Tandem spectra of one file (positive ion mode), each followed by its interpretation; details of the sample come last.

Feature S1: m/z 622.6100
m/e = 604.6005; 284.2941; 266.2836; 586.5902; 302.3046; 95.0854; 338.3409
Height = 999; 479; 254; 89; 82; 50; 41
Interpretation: Ion C40H80NO3+, likely [M+H]+ of C40H79NO3; structure open. (p = 0.98). Retention 63.0 min.
Peak assignments: 604.6005 = C40H78NO2+ (H2O lost); 586.5902 = C40H76NO+ (2 H2O lost); 338.3409 = C22H44NO+; 302.3046 = C18H40NO2+; 284.2941 = C18H38NO+; 266.2836 = C18H36N+; 95.0854 = C7H11+

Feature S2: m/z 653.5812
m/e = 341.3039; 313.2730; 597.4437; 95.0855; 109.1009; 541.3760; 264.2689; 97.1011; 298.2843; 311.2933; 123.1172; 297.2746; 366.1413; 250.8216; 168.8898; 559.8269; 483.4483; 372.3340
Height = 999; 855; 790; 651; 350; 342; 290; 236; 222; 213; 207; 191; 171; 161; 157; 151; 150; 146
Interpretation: Composition C39H77N2O5+; not identified further. Another ion of the same compound would help confirm this. (p = 0.95). Retention 61.8 min.
Peak assignments: 483.4483 = C29H59N2O3+; 341.3039 = C21H41O3+; 313.2730 = C19H37O3+; 311.2933 = C20H39O2+; 264.2689 = C18H34N+; 123.1172 = C9H15+; 109.1009 = C8H13+; 97.1011 = C7H13+; 95.0855 = C7H11+

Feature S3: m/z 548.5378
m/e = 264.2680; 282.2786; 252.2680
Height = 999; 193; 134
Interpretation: Level 3: Cer 18:1;O2/18:0 | C36H71NO3 | [M+H-H2O]+. Double-bond positions are not determined. Retention 59.6 min.
Peak assignments: 282.2786 = C18H36NO+; 264.2680 = C18H34N+; 252.2680 = C17H34N+

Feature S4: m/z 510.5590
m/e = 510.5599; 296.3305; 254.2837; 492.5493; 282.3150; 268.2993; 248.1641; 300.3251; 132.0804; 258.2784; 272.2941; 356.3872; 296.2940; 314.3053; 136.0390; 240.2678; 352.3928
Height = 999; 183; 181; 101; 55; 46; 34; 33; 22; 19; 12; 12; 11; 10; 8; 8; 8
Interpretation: Ion C34H72NO+, likely [M+H]+ of C34H71NO; structure open. Likely class: Organonitrogen compounds. (p = 0.96). Retention 64.6 min.
Peak assignments: 510.5599 = C34H72NO+ precursor; 492.5493 = C34H70N+ (H2O lost); 356.3872 = C23H50NO+; 352.3928 = C24H50N+; 300.3251 = C19H42NO+; 296.3305 = C20H42N+; 282.3150 = C19H40N+; 272.2941 = C17H38NO+; 268.2993 = C18H38N+; 258.2784 = C16H36NO+; 254.2837 = C17H36N+; 240.2678 = C16H34N+

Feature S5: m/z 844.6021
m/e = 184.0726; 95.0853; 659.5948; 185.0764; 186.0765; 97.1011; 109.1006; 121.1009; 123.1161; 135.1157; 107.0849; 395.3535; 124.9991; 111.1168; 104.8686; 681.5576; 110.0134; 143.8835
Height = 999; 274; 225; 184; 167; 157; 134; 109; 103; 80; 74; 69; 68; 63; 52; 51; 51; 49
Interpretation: Ion C46H87NO10P+, likely [M+H]+ of C46H86NO10P; structure open. (p = 0.93). Retention 61.0 min.
Peak assignments: 681.5576 = C41H78O5P+; 659.5948 = C43H79O4+; 184.0726 = C5H15NO4P+; 135.1157 = C10H15+; 124.9991 = C2H6O4P+; 123.1161 = C9H15+; 121.1009 = C9H13+; 111.1168 = C8H15+; 109.1006 = C8H13+; 107.0849 = C8H11+; 97.1011 = C7H13+; 95.0853 = C7H11+

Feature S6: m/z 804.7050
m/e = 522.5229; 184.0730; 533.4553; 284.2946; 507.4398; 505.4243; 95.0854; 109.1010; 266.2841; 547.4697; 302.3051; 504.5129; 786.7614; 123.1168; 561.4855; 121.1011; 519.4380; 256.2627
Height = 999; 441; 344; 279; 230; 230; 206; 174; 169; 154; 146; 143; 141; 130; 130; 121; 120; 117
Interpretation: Formula only (level 4): ion C50H94NO6+; adduct uncertain. Retention 68.7 min.
Peak assignments: 561.4855 = C36H65O4+; 547.4697 = C35H63O4+; 533.4553 = C34H61O4+; 522.5229 = C34H68NO2+; 519.4380 = C33H59O4+; 507.4398 = C32H59O4+; 505.4243 = C32H57O4+; 504.5129 = C34H66NO+; 302.3051 = C18H40NO2+; 284.2946 = C18H38NO+; 266.2841 = C18H36N+; 256.2627 = C16H34NO+; 184.0730 = C9H12O4+•; 123.1168 = C9H15+; 121.1011 = C9H13+; 109.1010 = C8H13+; 95.0854 = C7H11+

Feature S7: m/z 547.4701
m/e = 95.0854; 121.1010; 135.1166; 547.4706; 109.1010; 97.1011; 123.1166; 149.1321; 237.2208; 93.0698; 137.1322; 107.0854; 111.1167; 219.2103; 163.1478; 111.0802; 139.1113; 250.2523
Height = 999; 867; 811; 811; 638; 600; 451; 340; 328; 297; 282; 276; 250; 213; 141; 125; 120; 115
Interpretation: Composition C35H63O4+; not identified further. (p = 0.97). Retention 69.0 min.
Peak assignments: 547.4706 = C35H63O4+ precursor; 237.2208 = C16H29O+; 219.2103 = C16H27+; 163.1478 = C12H19+; 149.1321 = C11H17+; 139.1113 = C9H15O+; 137.1322 = C10H17+; 135.1166 = C10H15+; 123.1166 = C9H15+; 121.1010 = C9H13+; 111.1167 = C8H15+; 111.0802 = C7H11O+; 109.1010 = C8H13+; 107.0854 = C8H11+; 97.1011 = C7H13+; 95.0854 = C7H11+; 93.0698 = C7H9+

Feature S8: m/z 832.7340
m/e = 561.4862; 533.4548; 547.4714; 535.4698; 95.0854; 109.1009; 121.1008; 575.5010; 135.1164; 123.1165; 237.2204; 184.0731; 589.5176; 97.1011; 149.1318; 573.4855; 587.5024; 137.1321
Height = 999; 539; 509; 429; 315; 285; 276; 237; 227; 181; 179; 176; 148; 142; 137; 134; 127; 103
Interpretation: Level 3: TG 49:3 | C52H94O6 | [M+NH4]+. Retention 69.6 min.
Peak assignments: 589.5176 = C38H69O4+; 587.5024 = C38H67O4+; 575.5010 = C37H67O4+; 573.4855 = C37H65O4+; 561.4862 = C36H65O4+; 547.4714 = C35H63O4+; 535.4698 = C34H63O4+; 533.4548 = C34H61O4+; 237.2204 = C16H29O+; 149.1318 = C11H17+; 137.1321 = C10H17+; 135.1164 = C10H15+; 123.1165 = C9H15+; 121.1008 = C9H13+; 109.1009 = C8H13+; 97.1011 = C7H13+; 95.0854 = C7H11+

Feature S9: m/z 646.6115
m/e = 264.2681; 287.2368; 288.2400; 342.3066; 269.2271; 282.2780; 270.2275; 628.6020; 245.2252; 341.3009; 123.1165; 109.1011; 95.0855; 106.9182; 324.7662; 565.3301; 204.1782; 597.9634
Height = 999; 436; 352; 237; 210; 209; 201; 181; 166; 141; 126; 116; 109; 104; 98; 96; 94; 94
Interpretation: Lipid: Cer 18:1;O2/24:2 (C42H79NO3, [M+H]+). Retention 62.7 min.
Peak assignments: 628.6020 = C42H78NO2+ (H2O lost); 287.2368 = C20H31O+; 282.2780 = C18H36NO+; 269.2271 = C20H29+; 264.2681 = C18H34N+; 245.2252 = C18H29+; 123.1165 = C9H15+; 109.1011 = C8H13+; 95.0855 = C7H11+

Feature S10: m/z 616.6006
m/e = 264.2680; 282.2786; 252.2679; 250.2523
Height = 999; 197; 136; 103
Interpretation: Head-group and chain ions give ceramide: Cer 18:1;O2/23:1, C41H79NO3, [M+H-H2O]+. Retention 63.3 min.
Peak assignments: 282.2786 = C18H36NO+; 264.2680 = C18H34N+; 252.2679 = C17H34N+; 250.2523 = C17H32N+

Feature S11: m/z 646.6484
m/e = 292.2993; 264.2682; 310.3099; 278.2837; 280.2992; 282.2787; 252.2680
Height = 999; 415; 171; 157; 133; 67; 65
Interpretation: Cer 43:1;O2, C43H85NO3, [M+H-H2O]+; ceramide by its class-specific fragments. Retention 66.7 min.
Peak assignments: 310.3099 = C20H40NO+; 292.2993 = C20H38N+; 282.2787 = C18H36NO+; 280.2992 = C19H38N+; 278.2837 = C19H36N+; 264.2682 = C18H34N+; 252.2680 = C17H34N+

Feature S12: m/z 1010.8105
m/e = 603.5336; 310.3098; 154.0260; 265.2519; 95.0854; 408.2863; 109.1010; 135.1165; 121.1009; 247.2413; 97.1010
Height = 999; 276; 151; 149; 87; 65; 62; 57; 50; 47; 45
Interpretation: Ion C59H113NO9P+, likely [M+H]+ of C59H112NO9P; structure open. (p = 0.91). Retention 66.7 min.
Peak assignments: 603.5336 = C39H71O4+; 310.3098 = C20H40NO+; 265.2519 = C18H33O+; 247.2413 = C18H31+; 154.0260 = C3H9NO4P+; 135.1165 = C10H15+; 121.1009 = C9H13+; 109.1010 = C8H13+; 97.1010 = C7H13+; 95.0854 = C7H11+
Chance of each structure for C59H112NO9P [M+H]+: CCCCCCCCC=CCCCCCCCC(=O)OCC(COP(=O)(O)OCCNC(=O)CCCCCCCCCCCCCCCCC)OC(=O)CCCCCCCC=CCCCCCCCC (44%); none of these (56%)

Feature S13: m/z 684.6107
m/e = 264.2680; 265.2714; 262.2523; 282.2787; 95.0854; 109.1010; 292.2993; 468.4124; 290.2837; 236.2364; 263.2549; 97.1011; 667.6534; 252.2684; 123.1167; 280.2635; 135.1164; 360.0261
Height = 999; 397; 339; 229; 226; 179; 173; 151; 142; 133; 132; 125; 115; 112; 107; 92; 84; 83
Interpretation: Composition C41H82NO6+; not identified further. (p = 0.97). Retention 66.3 min.
Peak assignments: 292.2993 = C20H38N+; 290.2837 = C20H36N+; 282.2787 = C18H36NO+; 280.2635 = C18H34NO+; 264.2680 = C18H34N+; 262.2523 = C18H32N+; 252.2684 = C17H34N+; 236.2364 = C16H30N+; 135.1164 = C10H15+; 123.1167 = C9H15+; 109.1010 = C8H13+; 97.1011 = C7H13+; 95.0854 = C7H11+

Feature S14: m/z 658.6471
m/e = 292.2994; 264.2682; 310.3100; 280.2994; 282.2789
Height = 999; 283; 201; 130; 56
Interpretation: Composition C44H84NO2+; not identified further. Likely class: Sphingolipids. (p = 1.00). Retention 65.8 min.
Peak assignments: 310.3100 = C20H40NO+; 292.2994 = C20H38N+; 282.2789 = C18H36NO+; 280.2994 = C19H38N+; 264.2682 = C18H34N+

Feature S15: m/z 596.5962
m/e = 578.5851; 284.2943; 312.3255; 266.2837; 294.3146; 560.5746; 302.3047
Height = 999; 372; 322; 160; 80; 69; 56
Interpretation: Lipid Cer 38:0;O2 (C38H77NO3, [M+H]+), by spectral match. Retention 62.9 min.
Peak assignments: 578.5851 = C38H76NO2+ (H2O lost); 560.5746 = C38H74NO+ (2 H2O lost); 312.3255 = C20H42NO+; 302.3047 = C18H40NO2+; 294.3146 = C20H40N+; 284.2943 = C18H38NO+; 266.2837 = C18H36N+

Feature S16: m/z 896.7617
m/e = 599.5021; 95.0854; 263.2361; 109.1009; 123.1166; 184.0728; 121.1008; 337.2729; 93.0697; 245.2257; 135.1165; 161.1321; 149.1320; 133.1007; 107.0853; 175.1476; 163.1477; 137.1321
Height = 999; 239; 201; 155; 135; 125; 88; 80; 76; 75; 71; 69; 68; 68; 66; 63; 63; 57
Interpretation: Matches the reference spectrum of TG 54:6: C57H98O6, ion [M+NH4]+. Retention 69.5 min.
Peak assignments: 599.5021 = C39H67O4+; 337.2729 = C21H37O3+; 263.2361 = C18H31O+; 245.2257 = C18H29+; 175.1476 = C13H19+; 163.1477 = C12H19+; 161.1321 = C12H17+; 149.1320 = C11H17+; 137.1321 = C10H17+; 135.1165 = C10H15+; 133.1007 = C10H13+; 123.1166 = C9H15+; 121.1008 = C9H13+; 109.1009 = C8H13+; 107.0853 = C8H11+; 95.0854 = C7H11+; 93.0697 = C7H9+

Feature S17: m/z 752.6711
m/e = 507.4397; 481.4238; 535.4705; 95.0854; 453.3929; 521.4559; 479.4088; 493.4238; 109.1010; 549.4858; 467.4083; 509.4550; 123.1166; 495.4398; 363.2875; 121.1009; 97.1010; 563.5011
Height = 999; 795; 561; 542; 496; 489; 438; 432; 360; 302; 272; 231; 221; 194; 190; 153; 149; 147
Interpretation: triacylglycerol; TG 43:1; C46H86O6; [M+NH4]+. Sum composition; the individual chains are not resolved. Retention 68.4 min.
Peak assignments: 563.5011 = C36H67O4+; 549.4858 = C35H65O4+; 535.4705 = C34H63O4+; 521.4559 = C33H61O4+; 509.4550 = C32H61O4+; 507.4397 = C32H59O4+; 495.4398 = C31H59O4+; 493.4238 = C31H57O4+; 481.4238 = C30H57O4+; 479.4088 = C30H55O4+; 467.4083 = C29H55O4+; 453.3929 = C28H53O4+; 363.2875 = C23H39O3+; 123.1166 = C9H15+; 121.1009 = C9H13+; 109.1010 = C8H13+; 97.1010 = C7H13+; 95.0854 = C7H11+

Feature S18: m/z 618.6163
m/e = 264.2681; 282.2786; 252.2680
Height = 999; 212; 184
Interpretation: Composition C41H80NO2+; not identified further. (p = 1.00). Retention 65.2 min.
Peak assignments: 282.2786 = C18H36NO+; 264.2681 = C18H34N+; 252.2680 = C17H34N+

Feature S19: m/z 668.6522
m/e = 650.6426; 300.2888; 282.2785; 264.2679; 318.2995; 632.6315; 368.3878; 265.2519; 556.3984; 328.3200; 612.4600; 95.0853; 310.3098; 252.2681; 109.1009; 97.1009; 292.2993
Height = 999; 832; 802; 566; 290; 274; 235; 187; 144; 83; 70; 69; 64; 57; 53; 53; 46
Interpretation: Ion C42H86NO4+, likely [M+H]+ of C42H85NO4; structure open. (p = 0.99). Retention 63.0 min.
Peak assignments: 650.6426 = C42H84NO3+ (H2O lost); 632.6315 = C42H82NO2+ (2 H2O lost); 368.3878 = C24H50NO+; 328.3200 = C20H42NO2+; 318.2995 = C18H40NO3+; 310.3098 = C20H40NO+; 300.2888 = C18H38NO2+; 292.2993 = C20H38N+; 282.2785 = C18H36NO+; 265.2519 = C18H33O+; 264.2679 = C18H34N+; 252.2681 = C17H34N+; 109.1009 = C8H13+; 97.1009 = C7H13+; 95.0853 = C7H11+

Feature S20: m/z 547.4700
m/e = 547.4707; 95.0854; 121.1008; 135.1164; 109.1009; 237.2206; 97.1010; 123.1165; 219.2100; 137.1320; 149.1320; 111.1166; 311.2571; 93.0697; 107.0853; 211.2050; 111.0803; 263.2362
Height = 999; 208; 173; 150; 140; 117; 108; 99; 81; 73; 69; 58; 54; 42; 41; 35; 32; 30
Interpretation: Composition C35H63O4+; not identified further. (p = 0.97). Retention 70.1 min.
Peak assignments: 547.4707 = C35H63O4+ precursor; 311.2571 = C19H35O3+; 263.2362 = C18H31O+; 237.2206 = C16H29O+; 219.2100 = C16H27+; 211.2050 = C14H27O+; 149.1320 = C11H17+; 137.1320 = C10H17+; 135.1164 = C10H15+; 123.1165 = C9H15+; 121.1008 = C9H13+; 111.1166 = C8H15+; 111.0803 = C7H11O+; 109.1009 = C8H13+; 107.0853 = C8H11+; 97.1010 = C7H13+; 95.0854 = C7H11+; 93.0697 = C7H9+

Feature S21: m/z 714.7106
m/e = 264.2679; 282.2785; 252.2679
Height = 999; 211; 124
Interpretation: Composition C48H92NO2+; not identified further. (p = 0.99). Retention 68.6 min.
Peak assignments: 282.2785 = C18H36NO+; 264.2679 = C18H34N+; 252.2679 = C17H34N+

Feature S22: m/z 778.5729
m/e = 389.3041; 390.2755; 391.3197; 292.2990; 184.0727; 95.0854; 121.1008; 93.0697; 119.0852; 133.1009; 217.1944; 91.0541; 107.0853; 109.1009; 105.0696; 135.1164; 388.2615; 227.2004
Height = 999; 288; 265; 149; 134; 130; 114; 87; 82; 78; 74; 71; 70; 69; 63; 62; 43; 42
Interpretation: Composition C45H81NO7P+; not identified further. Likely class: Glycerophospholipids. (p = 0.96). Retention 58.6 min.
Peak assignments: 391.3197 = C25H43O3+; 390.2755 = C20H41NO4P+; 389.3041 = C25H41O3+; 292.2990 = C20H38N+; 227.2004 = C14H27O2+; 217.1944 = C16H25+; 184.0727 = C5H15NO4P+; 135.1164 = C10H15+; 133.1009 = C10H13+; 121.1008 = C9H13+; 119.0852 = C9H11+; 109.1009 = C8H13+; 107.0853 = C8H11+; 105.0696 = C8H9+; 95.0854 = C7H11+; 93.0697 = C7H9+; 91.0541 = C7H7+

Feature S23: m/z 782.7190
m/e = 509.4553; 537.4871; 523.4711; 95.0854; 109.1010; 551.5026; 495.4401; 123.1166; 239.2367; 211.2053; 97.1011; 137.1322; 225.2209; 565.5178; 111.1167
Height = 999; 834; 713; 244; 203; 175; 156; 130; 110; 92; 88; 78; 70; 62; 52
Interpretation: Lipid: TG 45:0 (C48H92O6, [M+NH4]+). Retention 70.2 min.
Peak assignments: 565.5178 = C36H69O4+; 551.5026 = C35H67O4+; 537.4871 = C34H65O4+; 523.4711 = C33H63O4+; 509.4553 = C32H61O4+; 495.4401 = C31H59O4+; 239.2367 = C16H31O+; 225.2209 = C15H29O+; 211.2053 = C14H27O+; 137.1322 = C10H17+; 123.1166 = C9H15+; 111.1167 = C8H15+; 109.1010 = C8H13+; 97.1011 = C7H13+; 95.0854 = C7H11+

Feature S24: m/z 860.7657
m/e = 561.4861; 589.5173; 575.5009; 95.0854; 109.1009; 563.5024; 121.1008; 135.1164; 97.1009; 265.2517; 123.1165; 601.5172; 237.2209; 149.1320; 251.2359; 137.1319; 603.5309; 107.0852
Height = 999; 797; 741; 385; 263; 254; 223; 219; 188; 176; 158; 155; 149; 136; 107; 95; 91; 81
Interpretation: triacylglycerol; TG 51:3; C54H98O6; [M+NH4]+. Retention 70.3 min.
Peak assignments: 603.5309 = C39H71O4+; 601.5172 = C39H69O4+; 589.5173 = C38H69O4+; 575.5009 = C37H67O4+; 563.5024 = C36H67O4+; 561.4861 = C36H65O4+; 265.2517 = C18H33O+; 251.2359 = C17H31O+; 237.2209 = C16H29O+; 149.1320 = C11H17+; 137.1319 = C10H17+; 135.1164 = C10H15+; 123.1165 = C9H15+; 121.1008 = C9H13+; 109.1009 = C8H13+; 107.0852 = C8H11+; 97.1009 = C7H13+; 95.0854 = C7H11+

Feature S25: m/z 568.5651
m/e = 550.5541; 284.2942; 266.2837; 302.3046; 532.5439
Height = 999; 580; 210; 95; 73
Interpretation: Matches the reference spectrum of Cer 36:0;O2: C36H73NO3, ion [M+H]+. Only the total of carbons and double bonds is known. Retention 60.5 min.
Peak assignments: 550.5541 = C36H72NO2+ (H2O lost); 532.5439 = C36H70NO+ (2 H2O lost); 302.3046 = C18H40NO2+; 284.2942 = C18H38NO+; 266.2837 = C18H36N+

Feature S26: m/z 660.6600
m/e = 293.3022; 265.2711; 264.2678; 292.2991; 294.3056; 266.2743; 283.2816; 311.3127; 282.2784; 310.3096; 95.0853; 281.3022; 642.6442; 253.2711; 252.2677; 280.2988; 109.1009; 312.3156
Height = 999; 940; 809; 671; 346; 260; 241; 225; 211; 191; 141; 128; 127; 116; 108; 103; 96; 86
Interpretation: [M+H-H2O]+ of Cer 44:1;O2, C44H87NO3 (rule-based lipid annotation). Retention 65.9 min.
Peak assignments: 310.3096 = C20H40NO+; 292.2991 = C20H38N+; 282.2784 = C18H36NO+; 280.2988 = C19H38N+; 264.2678 = C18H34N+; 252.2677 = C17H34N+; 109.1009 = C8H13+; 95.0853 = C7H11+

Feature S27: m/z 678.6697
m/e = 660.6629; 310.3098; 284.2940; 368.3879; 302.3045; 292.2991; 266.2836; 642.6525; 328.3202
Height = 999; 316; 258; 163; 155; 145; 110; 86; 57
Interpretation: Ion C44H88NO3+, likely [M+H]+ of C44H87NO3; structure open. (p = 0.91). Retention 67.0 min.
Peak assignments: 660.6629 = C44H86NO2+ (H2O lost); 642.6525 = C44H84NO+ (2 H2O lost); 368.3879 = C24H50NO+; 328.3202 = C20H42NO2+; 310.3098 = C20H40NO+; 302.3045 = C18H40NO2+; 292.2991 = C20H38N+; 284.2940 = C18H38NO+; 266.2836 = C18H36N+

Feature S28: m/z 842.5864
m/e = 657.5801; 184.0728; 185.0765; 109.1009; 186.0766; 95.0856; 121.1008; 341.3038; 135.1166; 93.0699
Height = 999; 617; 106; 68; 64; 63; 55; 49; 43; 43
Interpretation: PS 40:3, C46H84NO10P, [M+H]+; phosphatidylserine by its class-specific fragments. Retention 59.0 min.
Peak assignments: 657.5801 = C43H77O4+; 341.3038 = C21H41O3+; 135.1166 = C10H15+; 121.1008 = C9H13+; 109.1009 = C8H13+; 95.0856 = C7H11+; 93.0699 = C7H9+

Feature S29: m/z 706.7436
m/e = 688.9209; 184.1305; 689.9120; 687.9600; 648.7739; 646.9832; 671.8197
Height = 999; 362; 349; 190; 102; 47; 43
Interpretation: Unknown. Retention 67.3 min.

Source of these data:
Organism: Homo sapiens
MS platform: LTQ Orbitrap Velos
Material: primary human airway epithelial cells
Method: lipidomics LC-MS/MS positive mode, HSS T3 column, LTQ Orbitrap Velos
Time: 12 h
Treatment: icMERS-CoV infection
Data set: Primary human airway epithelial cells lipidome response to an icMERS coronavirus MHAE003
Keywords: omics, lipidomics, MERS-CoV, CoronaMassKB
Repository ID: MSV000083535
